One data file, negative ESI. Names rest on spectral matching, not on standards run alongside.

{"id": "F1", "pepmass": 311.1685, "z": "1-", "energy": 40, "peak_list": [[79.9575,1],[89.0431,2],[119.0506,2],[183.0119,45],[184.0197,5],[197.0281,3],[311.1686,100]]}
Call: Ion C17H27O3S-, likely [M-H]- of C17H28O3S; structure open. Likely class: Benzene and substituted derivatives. (p = 0.99). Retention time: 152 s.
Ranked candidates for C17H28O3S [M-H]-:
0.13 4-undecan-3-ylbenzenesulfonic acid, CCCCCCCCC(CC)c1ccc(S(=O)(=O)O)cc1
0.11 4-undecan-6-ylbenzenesulfonic acid, CCCCCC(CCCCC)c1ccc(S(=O)(=O)O)cc1
0.07 C11-LAS, CCCCCCC(CCCC)c1ccc(S(=O)(=O)O)cc1
0.07 4-undecan-2-ylbenzenesulfonic acid, CCCCCCCCCC(C)c1ccc(S(=O)(=O)O)cc1
0.62 not listed
Peak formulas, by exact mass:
89.0431: C4H9S-
183.0119: C8H7O3S-
184.0197: C8H8O3S-•
197.0281: C9H9O3S-
311.1686: C17H27O3S- (precursor)

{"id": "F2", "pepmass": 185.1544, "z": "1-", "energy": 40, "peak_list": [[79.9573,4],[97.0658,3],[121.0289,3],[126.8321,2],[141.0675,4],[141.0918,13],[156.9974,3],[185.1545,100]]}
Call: Ion C11H21O2-, likely [M-H]- of C11H22O2; structure open. (p = 0.96). Retention time: 152 s.
Peak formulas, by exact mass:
97.0658: C6H9O- (C5H12O lost)
141.0918: C8H13O2- (C3H8 lost)
185.1545: C11H21O2- (precursor)

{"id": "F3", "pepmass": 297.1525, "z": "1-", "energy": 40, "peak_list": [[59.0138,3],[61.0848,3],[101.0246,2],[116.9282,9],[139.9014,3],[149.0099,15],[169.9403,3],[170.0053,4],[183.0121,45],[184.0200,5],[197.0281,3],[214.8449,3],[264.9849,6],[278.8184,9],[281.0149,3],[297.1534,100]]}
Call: Ion C16H25O3S-, likely [M-H]- of C16H26O3S; structure open. Likely class: Benzene and substituted derivatives. (p = 0.93). Retention time: 158 s.
Peak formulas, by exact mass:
59.0138: C2H3O2-
101.0246: C4H5O3-
183.0121: C8H7O3S-
184.0200: C8H8O3S-•
197.0281: C9H9O3S-
297.1534: C16H25O3S- (precursor)

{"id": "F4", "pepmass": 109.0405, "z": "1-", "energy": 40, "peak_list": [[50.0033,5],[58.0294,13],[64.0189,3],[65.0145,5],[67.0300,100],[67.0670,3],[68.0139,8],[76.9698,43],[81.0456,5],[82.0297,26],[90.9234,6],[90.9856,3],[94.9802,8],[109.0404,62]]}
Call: Ion C5H5N2O-, likely [M-H]- of C5H6N2O; structure open. (p = 0.95). Retention time: 159 s.
Ranked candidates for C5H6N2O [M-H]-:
0.33 N-[(Z)-2-cyanoethenyl]acetamide, CC(=O)NC=CC#N
0.12 N-(1-cyanoethenyl)acetamide, C=C(C#N)NC(C)=O
0.04 1-Acetylimidazole, CC(=O)n1ccnc1
0.51 not listed
Peak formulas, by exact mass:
50.0033: C3N- (C2H5NO lost)
65.0145: C3HN2- (C2H4O lost)
67.0300: C3H3N2- (C2H2O lost)
68.0139: C3H2NO- (C2H3N lost)
81.0456: C4H5N2- (CO lost)
82.0297: C4H4NO- (HCN lost)
109.0404: C5H5N2O- (precursor)

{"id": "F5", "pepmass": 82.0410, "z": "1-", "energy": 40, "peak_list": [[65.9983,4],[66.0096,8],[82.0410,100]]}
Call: Ion C3H4N3-, likely [M-H]- of C3H5N3; structure open. (p = 0.92). Retention time: 162 s.

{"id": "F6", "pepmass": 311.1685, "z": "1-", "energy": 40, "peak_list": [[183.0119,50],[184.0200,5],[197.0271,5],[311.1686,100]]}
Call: Ion C17H27O3S-, likely [M-H]- of C17H28O3S; structure open. Likely class: Benzene and substituted derivatives. (p = 0.99). Retention time: 163 s.
Ranked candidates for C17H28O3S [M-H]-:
0.13 4-undecan-3-ylbenzenesulfonic acid, CCCCCCCCC(CC)c1ccc(S(=O)(=O)O)cc1
0.11 4-undecan-6-ylbenzenesulfonic acid, CCCCCC(CCCCC)c1ccc(S(=O)(=O)O)cc1
0.07 C11-LAS, CCCCCCC(CCCC)c1ccc(S(=O)(=O)O)cc1
0.07 4-undecan-2-ylbenzenesulfonic acid, CCCCCCCCCC(C)c1ccc(S(=O)(=O)O)cc1
0.62 not listed
Peak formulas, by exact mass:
183.0119: C8H7O3S-
184.0200: C8H8O3S-•
197.0271: C9H9O3S-
311.1686: C17H27O3S- (precursor)

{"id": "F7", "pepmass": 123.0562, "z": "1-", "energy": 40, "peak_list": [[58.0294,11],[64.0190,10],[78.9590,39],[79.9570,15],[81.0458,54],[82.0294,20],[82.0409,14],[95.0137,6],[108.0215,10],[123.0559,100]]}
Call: Ion C6H7N2O-, likely [M-H]- of C6H8N2O; structure open. (p = 0.98). Retention time: 164 s.
Ranked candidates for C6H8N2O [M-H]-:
0.18 N-[(E)-1-cyanoprop-1-en-2-yl]acetamide, CC(=O)NC(C)=CC#N
0.82 not listed
Peak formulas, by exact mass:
58.0294: C2H4NO- (C4H3N lost)
64.0190: C4H2N- (C2H5NO lost)
81.0458: C4H5N2- (C2H2O lost)
82.0294: C4H4NO- (C2H3N lost)
123.0559: C6H7N2O- (precursor)

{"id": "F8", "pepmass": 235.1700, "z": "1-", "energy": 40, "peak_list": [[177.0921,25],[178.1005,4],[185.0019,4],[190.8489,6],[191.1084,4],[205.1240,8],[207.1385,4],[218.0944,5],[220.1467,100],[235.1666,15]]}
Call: Ion C15H23O2-, likely [M-H]- of C15H24O2; structure open. Likely class: Phenols. (p = 0.98). Retention time: 166 s.
Ranked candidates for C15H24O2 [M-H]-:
0.30 2,6-di-tert-butyl-4-methoxyphenol, COc1cc(C(C)(C)C)c(O)c(C(C)(C)C)c1
0.16 2,5-Di-tert-butyl-4-methoxyphenol, COc1cc(C(C)(C)C)c(O)cc1C(C)(C)C
0.54 not listed
Peak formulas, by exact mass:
177.0921: C11H13O2- (C4H10 lost)
205.1240: C13H17O2- (C2H6 lost)
207.1385: C13H19O2- (C2H4 lost)
220.1467: C14H20O2-•

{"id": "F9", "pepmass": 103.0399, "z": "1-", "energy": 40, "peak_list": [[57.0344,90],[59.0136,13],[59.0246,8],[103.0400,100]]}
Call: Composition C4H7O3-; not identified further. (p = 1.00). Retention time: 169 s.
Peak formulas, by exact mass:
57.0344: C3H5O- (CH2O2 lost)
59.0136: C2H3O2- (C2H4O lost)
103.0400: C4H7O3- (precursor)

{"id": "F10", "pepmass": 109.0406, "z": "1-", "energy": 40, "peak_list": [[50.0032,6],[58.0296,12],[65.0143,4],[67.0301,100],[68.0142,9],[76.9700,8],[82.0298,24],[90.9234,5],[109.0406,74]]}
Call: Composition C5H5N2O-; not identified further. (p = 1.00). Retention time: 171 s.
Peak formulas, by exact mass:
50.0032: C3N- (C2H5NO lost)
67.0301: C3H3N2- (C2H2O lost)
68.0142: C3H2NO- (C2H3N lost)
82.0298: C4H4NO- (HCN lost)
109.0406: C5H5N2O- (precursor)

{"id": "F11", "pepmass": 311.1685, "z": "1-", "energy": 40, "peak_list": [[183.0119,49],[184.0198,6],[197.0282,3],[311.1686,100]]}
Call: Ion C17H27O3S-, likely [M-H]- of C17H28O3S; structure open. Likely class: Benzene and substituted derivatives. (p = 0.99). Retention time: 174 s.
Ranked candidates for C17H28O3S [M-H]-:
0.13 4-undecan-3-ylbenzenesulfonic acid, CCCCCCCCC(CC)c1ccc(S(=O)(=O)O)cc1
0.11 4-undecan-6-ylbenzenesulfonic acid, CCCCCC(CCCCC)c1ccc(S(=O)(=O)O)cc1
0.07 C11-LAS, CCCCCCC(CCCC)c1ccc(S(=O)(=O)O)cc1
0.07 4-undecan-2-ylbenzenesulfonic acid, CCCCCCCCCC(C)c1ccc(S(=O)(=O)O)cc1
0.62 not listed
Peak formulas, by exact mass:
183.0119: C8H7O3S-
184.0198: C8H8O3S-•
197.0282: C9H9O3S-
311.1686: C17H27O3S- (precursor)

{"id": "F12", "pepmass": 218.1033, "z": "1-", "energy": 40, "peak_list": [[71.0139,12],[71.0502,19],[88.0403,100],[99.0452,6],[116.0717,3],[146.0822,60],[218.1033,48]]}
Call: [M-H]-, C9H17NO5, CC(C)(CO)C(O)C(=O)NCCC(=O)O, pantothenic acid [level 2]. Belongs to Organic oxygen compounds > Organooxygen compounds. Retention time: 178 s.
Peak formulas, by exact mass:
71.0139: C3H3O2-
71.0502: C4H7O- (piece *C(C)(C)CO)
88.0403: C3H6NO2-
99.0452: C5H7O2-
116.0717: C5H10NO2-
146.0822: C6H12NO3- (piece *NC(=O)C(O)C(C)(C)CO)
218.1033: C9H16NO5- (precursor)

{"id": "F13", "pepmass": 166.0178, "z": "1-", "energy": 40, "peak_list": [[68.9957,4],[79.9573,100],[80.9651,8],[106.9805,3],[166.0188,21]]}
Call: Composition C4H8NO4S-; not identified further. Likely class: Organic sulfonic acids and derivatives. (p = 0.99). Retention time: 180 s.
Peak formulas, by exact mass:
80.9651: HO3S- (C4H7NO lost)
166.0188: C4H8NO4S- (precursor)

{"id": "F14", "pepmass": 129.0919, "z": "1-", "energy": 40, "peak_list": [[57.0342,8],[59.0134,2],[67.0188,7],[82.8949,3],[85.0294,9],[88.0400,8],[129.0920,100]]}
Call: Ion C7H13O2-, likely [M-H]- of C7H14O2; structure open. Likely class: Fatty Acyls. (p = 0.97). Retention time: 184 s.
Peak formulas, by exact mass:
57.0342: C3H5O- (C4H8O lost)
59.0134: C2H3O2- (C5H10 lost)
67.0188: C4H3O- (C3H10O lost)
85.0294: C4H5O2- (C3H8 lost)
129.0920: C7H13O2- (precursor)

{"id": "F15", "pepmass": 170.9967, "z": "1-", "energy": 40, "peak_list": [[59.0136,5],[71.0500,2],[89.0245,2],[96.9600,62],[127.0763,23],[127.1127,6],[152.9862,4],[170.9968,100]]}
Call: Composition C3H7O6S-; not identified further. Likely class: Organic sulfuric acids and derivatives. (p = 0.99). Retention time: 185 s.
Peak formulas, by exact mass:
59.0136: C2H3O2-
96.9600: HO4S- (C3H6O2 lost)
152.9862: C3H5O5S- (H2O lost)
170.9968: C3H7O6S- (precursor)

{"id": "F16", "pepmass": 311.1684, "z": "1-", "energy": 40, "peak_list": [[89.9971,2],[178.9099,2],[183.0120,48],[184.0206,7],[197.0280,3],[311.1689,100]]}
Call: Ion C17H27O3S-, likely [M-H]- of C17H28O3S; structure open. Likely class: Benzene and substituted derivatives. (p = 0.99). Retention time: 186 s.
Ranked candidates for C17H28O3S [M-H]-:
0.13 4-undecan-3-ylbenzenesulfonic acid, CCCCCCCCC(CC)c1ccc(S(=O)(=O)O)cc1
0.11 4-undecan-6-ylbenzenesulfonic acid, CCCCCC(CCCCC)c1ccc(S(=O)(=O)O)cc1
0.07 C11-LAS, CCCCCCC(CCCC)c1ccc(S(=O)(=O)O)cc1
0.07 4-undecan-2-ylbenzenesulfonic acid, CCCCCCCCCC(C)c1ccc(S(=O)(=O)O)cc1
0.62 not listed
Peak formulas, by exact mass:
183.0120: C8H7O3S-
184.0206: C8H8O3S-•
197.0280: C9H9O3S-
311.1689: C17H27O3S- (precursor)

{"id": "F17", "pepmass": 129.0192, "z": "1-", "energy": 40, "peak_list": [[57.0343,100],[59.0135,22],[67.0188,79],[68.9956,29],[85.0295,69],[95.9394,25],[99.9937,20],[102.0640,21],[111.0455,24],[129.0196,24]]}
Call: Composition C5H5O4-; not identified further. (p = 1.00). Retention time: 188 s.
Peak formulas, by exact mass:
57.0343: C3H5O- (C2O3 lost)
59.0135: C2H3O2- (C3H2O2 lost)
67.0188: C4H3O- (CH2O3 lost)
85.0295: C4H5O2- (CO2 lost)
129.0196: C5H5O4- (precursor)

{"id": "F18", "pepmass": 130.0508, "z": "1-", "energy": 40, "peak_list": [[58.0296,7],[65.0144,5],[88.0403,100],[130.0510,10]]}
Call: Composition C5H8NO3-; not identified further. Likely class: Carboxylic acids and derivatives. (p = 1.00). Retention time: 189 s.
Peak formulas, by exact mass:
58.0296: C2H4NO- (C3H4O2 lost)
88.0403: C3H6NO2- (C2H2O lost)
130.0510: C5H8NO3- (precursor)

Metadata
Instrument: Thermo Q Exactive HF-X Orbitrap
Preparation in this study: Tissue (10 mg) extracted in 80% methanol with heavy-labelled internal standards; HILIC ZIC-pHILIC pH 9; Q Exactive HF-X, positive/negative polarity switching, full MS; pooled QC injected regularly.
Run type: pooled QC
Method: data-dependent MS/MS, negative mode
Run details: material: Brain; chromatography: HILIC; SeQuant ZIC- pHILIC (150 x 2.1mm,5um)
Study: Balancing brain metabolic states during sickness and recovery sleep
